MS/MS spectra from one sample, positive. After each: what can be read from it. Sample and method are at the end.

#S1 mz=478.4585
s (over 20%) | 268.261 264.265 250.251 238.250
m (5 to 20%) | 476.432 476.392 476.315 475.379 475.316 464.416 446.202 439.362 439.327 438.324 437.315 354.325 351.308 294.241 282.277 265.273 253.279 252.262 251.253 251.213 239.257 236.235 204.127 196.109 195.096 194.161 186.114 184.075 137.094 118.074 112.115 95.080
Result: Level 3: Cer 31:1;O2 | C31H61NO3 | [M+H-H2O]+. Retention 524 s.
Assigned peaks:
- 137.094: C9H13O+
- 250.251: C17H32N+
- 268.261: C17H34NO+
- 282.277: C18H36NO+
- 294.241: C18H32NO2+

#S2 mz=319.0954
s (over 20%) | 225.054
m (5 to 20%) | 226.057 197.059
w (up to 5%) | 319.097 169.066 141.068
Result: Ion formula C20H15O4+; adduct and structure open. Retention 262 s.
Possible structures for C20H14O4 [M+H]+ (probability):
- Phenolphthalein, O=C1OC(c2ccc(O)cc2)(c2ccc(O)cc2)c2ccccc21 21%
- Diphenyl-phthalate, O=C(Oc1ccccc1)c1ccccc1C(=O)Oc1ccccc1 7%
- none of these 72%
Assigned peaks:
- 197.059: C13H9O2+
- 225.054: C14H9O3+
- 319.097: C20H15O4+ (precursor)

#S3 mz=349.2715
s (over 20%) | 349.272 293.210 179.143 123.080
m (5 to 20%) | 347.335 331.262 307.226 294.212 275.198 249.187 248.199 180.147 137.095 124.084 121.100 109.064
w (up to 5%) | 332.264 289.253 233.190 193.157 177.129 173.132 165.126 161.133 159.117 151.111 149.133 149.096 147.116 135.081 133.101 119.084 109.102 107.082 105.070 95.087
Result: Ion formula C22H37O3+; adduct and structure open. Retention 395 s.
Assigned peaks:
- 109.064: C7H9O+
- 119.084: C9H11+
- 121.100: C9H13+
- 123.080: C8H11O+
- 133.101: C10H13+
- 135.081: C9H11O+
- 137.095: C9H13O+
- 147.116: C11H15+
- 149.096: C10H13O+
- 151.111: C10H15O+
- 179.143: C12H19O+
- 275.198: C18H27O2+
- 293.210: C18H29O3+
- 307.226: C19H31O3+
- 331.262: C22H35O2+
- 349.272: C22H37O3+ (precursor)

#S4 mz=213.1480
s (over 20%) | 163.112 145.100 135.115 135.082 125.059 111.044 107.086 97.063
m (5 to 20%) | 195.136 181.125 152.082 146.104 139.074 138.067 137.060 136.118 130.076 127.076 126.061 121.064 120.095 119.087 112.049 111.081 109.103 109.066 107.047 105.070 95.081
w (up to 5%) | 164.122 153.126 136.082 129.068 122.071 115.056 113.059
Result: Ion C12H21O3+, likely [M+H]+ of C12H20O3; structure open. Retention 327 s.
Assigned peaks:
- 105.070: C8H9+
- 107.086: C8H11+
- 111.044: C6H7O2+
- 111.081: C7H11O+
- 113.059: C6H9O2+
- 125.059: C7H9O2+
- 129.068: C10H9+
- 139.074: C8H11O2+
- 145.100: C11H13+
- 153.126: C10H17O+
- 163.112: C11H15O+
- 195.136: C12H19O2+

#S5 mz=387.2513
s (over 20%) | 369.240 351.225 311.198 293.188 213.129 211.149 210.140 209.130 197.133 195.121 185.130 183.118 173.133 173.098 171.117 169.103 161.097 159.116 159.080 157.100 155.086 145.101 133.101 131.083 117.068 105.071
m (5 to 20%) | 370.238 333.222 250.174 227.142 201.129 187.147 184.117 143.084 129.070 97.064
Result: Ion formula C24H35O4+; adduct and structure open. Likely class: Steroids and steroid derivatives. Retention 307 s.
Possible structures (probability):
- 12alpha-hydroxy-3-oxochola-4,6-dien-24-oate, CC(CCC(=O)O)C1CCC2C3C=CC4=CC(=O)CCC4(C)C3CC(O)C12C as [M+H]+ 30%
- 7alpha,12alpha-dihydroxy-3-oxochol-4-en-24-oate, CC(CCC(=O)O)C1CCC2C3C(O)CC4=CC(=O)CCC4(C)C3CC(O)C12C as [M+H-H2O]+ 5%
- none of these 65%
Assigned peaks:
- 97.064: C6H9O+
- 129.070: C10H9+
- 133.101: C10H13+
- 143.084: C11H11+
- 145.101: C11H13+
- 157.100: C12H13+
- 159.080: C11H11O+
- 159.116: C12H15+
- 161.097: C11H13O+
- 171.117: C13H15+
- 173.133: C13H17+
- 187.147: C14H19+
- 197.133: C15H17+
- 209.130: C16H17+
- 210.140: C16H18+•
- 211.149: C16H19+
- 227.142: C16H19O+
- 293.188: C21H25O+
- 311.198: C21H27O2+
- 333.222: C24H29O+
- 369.240: C24H33O3+

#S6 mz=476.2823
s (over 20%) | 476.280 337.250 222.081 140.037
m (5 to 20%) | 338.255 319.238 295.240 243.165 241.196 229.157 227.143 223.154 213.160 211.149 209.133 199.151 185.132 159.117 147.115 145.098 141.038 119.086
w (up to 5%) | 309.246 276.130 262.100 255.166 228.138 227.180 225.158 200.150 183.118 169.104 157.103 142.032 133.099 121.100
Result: Ion formula C27H42NO4S+; adduct and structure open. Likely class: Steroids and steroid derivatives. Retention 255 s.
Assigned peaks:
- 119.086: C9H11+
- 140.037: C3H10NO3S+
- 142.032: C6H8NOS+
- 147.115: C11H15+
- 157.103: C9H17S+
- 159.117: C12H15+
- 183.118: C11H19S+
- 185.132: C14H17+
- 199.151: C12H23S+
- 209.133: C16H17+
- 227.143: C16H19O+
- 227.180: C17H23+
- 228.138: C15H18NO+
- 229.157: C16H21O+
- 241.196: C18H25+
- 295.240: C22H31+
- 337.250: C24H33O+
- 476.280: C27H42NO4S+ (precursor)

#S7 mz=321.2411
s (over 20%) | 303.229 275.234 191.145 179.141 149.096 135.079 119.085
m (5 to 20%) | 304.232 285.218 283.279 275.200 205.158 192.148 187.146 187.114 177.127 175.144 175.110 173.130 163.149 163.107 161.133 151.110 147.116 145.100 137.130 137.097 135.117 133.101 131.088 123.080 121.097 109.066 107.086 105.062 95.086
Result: Ion C20H33O3+, likely [M+H]+ of C20H32O3; structure open. Retention 310 s.
Assigned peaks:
- 95.086: C7H11+
- 107.086: C8H11+
- 119.085: C9H11+
- 123.080: C8H11O+
- 133.101: C10H13+
- 135.079: C9H11O+
- 135.117: C10H15+
- 137.097: C9H13O+
- 145.100: C11H13+
- 147.116: C11H15+
- 149.096: C10H13O+
- 151.110: C10H15O+
- 161.133: C12H17+
- 177.127: C12H17O+
- 179.141: C12H19O+
- 205.158: C14H21O+
- 275.200: C18H27O2+
- 285.218: C20H29O+
- 303.229: C20H31O2+

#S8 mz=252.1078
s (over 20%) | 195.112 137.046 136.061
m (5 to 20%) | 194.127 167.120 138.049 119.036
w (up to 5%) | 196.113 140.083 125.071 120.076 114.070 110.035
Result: Ion C10H14N5O3+, likely [M+H]+ of C10H13N5O3; structure open. Retention 25 s.
Possible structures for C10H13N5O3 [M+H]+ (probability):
- cordycepin, Nc1ncnc2c1ncn2C1OC(CO)CC1O 30%
- 5'-deoxyadenosine, CC1OC(n2cnc3c(N)ncnc32)C(O)C1O 7%
- Deoxyadenosine, Nc1ncnc2c1ncn2C1CC(O)C(CO)O1 5%
- none of these 58%
Assigned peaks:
- 136.061: C5H6N5+
- 137.046: C5H5N4O+
- 195.112: C8H13N5O+•

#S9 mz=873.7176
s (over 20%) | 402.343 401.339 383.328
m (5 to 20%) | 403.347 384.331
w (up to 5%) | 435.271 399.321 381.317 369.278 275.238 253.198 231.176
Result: Ion formula C54H97O8+; adduct and structure open. Likely class: Steroids and steroid derivatives. Retention 355 s.
Possible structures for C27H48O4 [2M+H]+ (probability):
- 5beta-cholestane-3alpha,7alpha,12alpha,26-tetrol, CC(CO)CCCC(C)C1CCC2C3C(O)CC4CC(O)CCC4(C)C3CC(O)C12C 21%
- none of these 79%
Assigned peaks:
- 383.328: C27H43O+
- 401.339: C27H45O2+

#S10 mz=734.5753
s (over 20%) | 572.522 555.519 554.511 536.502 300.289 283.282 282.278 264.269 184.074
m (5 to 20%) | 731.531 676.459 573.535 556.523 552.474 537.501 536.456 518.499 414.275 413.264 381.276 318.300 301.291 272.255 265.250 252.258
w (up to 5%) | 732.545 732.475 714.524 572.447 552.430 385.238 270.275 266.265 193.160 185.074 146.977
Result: Tentative: HexCer 34:0;O4 (C40H79NO10, [M+H]+). (hexosylceramide). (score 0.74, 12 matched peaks). Retention 490 s.
Assigned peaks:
- 264.269: C18H34N+
- 265.250: C18H33O+
- 282.278: C18H36NO+
- 300.289: C18H38NO2+
- 318.300: C18H40NO3+
- 536.502: C34H66NO3+
- 554.511: C34H68NO4+

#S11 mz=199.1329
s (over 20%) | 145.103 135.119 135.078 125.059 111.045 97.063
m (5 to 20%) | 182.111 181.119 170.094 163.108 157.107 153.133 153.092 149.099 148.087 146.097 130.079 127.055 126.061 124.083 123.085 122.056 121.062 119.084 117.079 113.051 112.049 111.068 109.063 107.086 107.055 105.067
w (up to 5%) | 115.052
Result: Ion formula C11H19O3+; adduct and structure open. This ion alone may not settle the call. Retention 273 s.
Assigned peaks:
- 97.063: C6H9O+
- 107.086: C8H11+
- 111.045: C6H7O2+
- 125.059: C7H9O2+

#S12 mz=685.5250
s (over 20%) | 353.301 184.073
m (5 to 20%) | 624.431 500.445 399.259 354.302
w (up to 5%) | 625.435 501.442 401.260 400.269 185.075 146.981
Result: Ion formula C38H74N2O6P+; adduct and structure open. Retention 459 s.
Assigned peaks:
- 184.073: C5H15NO4P+
- 399.259: C17H40N2O6P+
- 500.445: C33H58NO2+

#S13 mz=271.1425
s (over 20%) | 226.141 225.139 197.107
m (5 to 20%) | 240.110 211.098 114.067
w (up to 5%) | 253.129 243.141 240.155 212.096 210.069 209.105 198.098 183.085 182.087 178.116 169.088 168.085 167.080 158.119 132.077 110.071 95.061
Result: Ion formula C16H19N2O2+; adduct and structure open. Retention 197 s.
Assigned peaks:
- 197.107: C13H13N2+
- 225.139: C15H17N2+

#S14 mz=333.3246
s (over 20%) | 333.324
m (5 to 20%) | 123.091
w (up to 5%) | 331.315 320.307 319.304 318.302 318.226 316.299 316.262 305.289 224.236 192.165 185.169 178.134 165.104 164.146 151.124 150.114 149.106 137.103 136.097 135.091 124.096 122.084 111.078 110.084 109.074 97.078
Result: Ion formula C22H41N2+; adduct and structure open. Retention 532 s.
Possible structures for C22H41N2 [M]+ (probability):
- N,N-dimethyl-1-pentadecylpyridin-1-ium-4-amine, CCCCCCCCCCCCCCC[n+]1ccc(N(C)C)cc1 30%
- none of these 70%
Assigned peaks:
- 122.084: C7H10N2+•
- 123.091: C7H11N2+
- 135.091: C8H11N2+
- 149.106: C9H13N2+
- 316.299: C22H38N+
- 318.302: C21H38N2+•
- 333.324: C22H41N2+ (precursor)

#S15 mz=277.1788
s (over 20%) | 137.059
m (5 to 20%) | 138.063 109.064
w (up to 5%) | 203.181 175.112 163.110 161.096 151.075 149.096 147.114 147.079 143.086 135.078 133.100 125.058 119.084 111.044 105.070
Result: Ion formula C17H25O3+; adduct and structure open. Retention 340 s.
Assigned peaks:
- 109.064: C7H9O+
- 111.044: C6H7O2+
- 137.059: C8H9O2+
- 151.075: C9H11O2+
- 175.112: C12H15O+

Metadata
Source given for the study: animalia
Mass spectrometer: maXis
Preparation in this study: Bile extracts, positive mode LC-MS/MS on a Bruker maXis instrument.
Material: bile
Method: positive mode LC-MS/MS, maXis
Dataset: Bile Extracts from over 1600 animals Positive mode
Keywords: Bile Acids, Animals, Bile Salts
Repository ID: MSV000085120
